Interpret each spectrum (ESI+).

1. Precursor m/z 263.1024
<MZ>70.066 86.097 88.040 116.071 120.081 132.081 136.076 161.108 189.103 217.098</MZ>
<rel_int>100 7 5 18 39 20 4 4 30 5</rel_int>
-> Ion C13H15N2O4+, likely [M+H]+ of C13H14N2O4; structure open. Class: Carboxylic acids and derivatives. Confidence 0.82. Eluted at 7.6 min.

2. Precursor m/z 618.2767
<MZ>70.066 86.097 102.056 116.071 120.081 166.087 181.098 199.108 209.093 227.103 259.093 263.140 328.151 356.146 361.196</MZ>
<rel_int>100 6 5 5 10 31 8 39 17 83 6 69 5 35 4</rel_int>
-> Ion C29H40N5O10+, likely [M+H]+ of C29H39N5O10; structure open. Confidence 0.94. Eluted at 7.6 min.

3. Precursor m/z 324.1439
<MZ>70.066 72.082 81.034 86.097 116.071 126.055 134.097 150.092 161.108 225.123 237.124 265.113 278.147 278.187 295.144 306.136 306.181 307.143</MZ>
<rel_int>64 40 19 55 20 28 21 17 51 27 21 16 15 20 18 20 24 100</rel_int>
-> The ion is C16H22NO6+. Confidence 0.91. Eluted at 7.6 min.

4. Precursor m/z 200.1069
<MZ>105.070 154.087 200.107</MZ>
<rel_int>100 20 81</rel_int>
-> The ion is C13H14NO+. Confidence 0.98. Eluted at 7.6 min.
Ranked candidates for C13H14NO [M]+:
- 0.15 1-(2-phenylethyl)pyridin-1-ium-3-ol, Oc1ccc[n+](CCc2ccccc2)c1
- 0.14 1-[(3-methylphenyl)methyl]pyridin-1-ium-3-ol, Cc1cccc(C[n+]2cccc(O)c2)c1
- 0.04 1-[(2-methylphenyl)methyl]pyridin-1-ium-3-ol, Cc1ccccc1C[n+]1cccc(O)c1
- 0.67 other

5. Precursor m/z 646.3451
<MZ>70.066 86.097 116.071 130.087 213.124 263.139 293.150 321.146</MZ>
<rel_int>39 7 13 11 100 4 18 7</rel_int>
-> The ion is C32H48N5O9+. Confidence 0.91. Eluted at 7.7 min.

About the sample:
Source given for the study: cereal vinegar sediment (food)
Mass spectrometer: Q Exactive HF-X
Preparation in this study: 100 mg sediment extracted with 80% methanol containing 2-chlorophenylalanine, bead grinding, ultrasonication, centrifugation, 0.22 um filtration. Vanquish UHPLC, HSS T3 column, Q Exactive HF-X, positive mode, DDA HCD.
Method: positive mode, HSS T3, Q Exactive HF-X
Material: cereal vinegar sediment
Extract: 80% methanol
Project: LC-MS raw data for cereal vinegar sediments
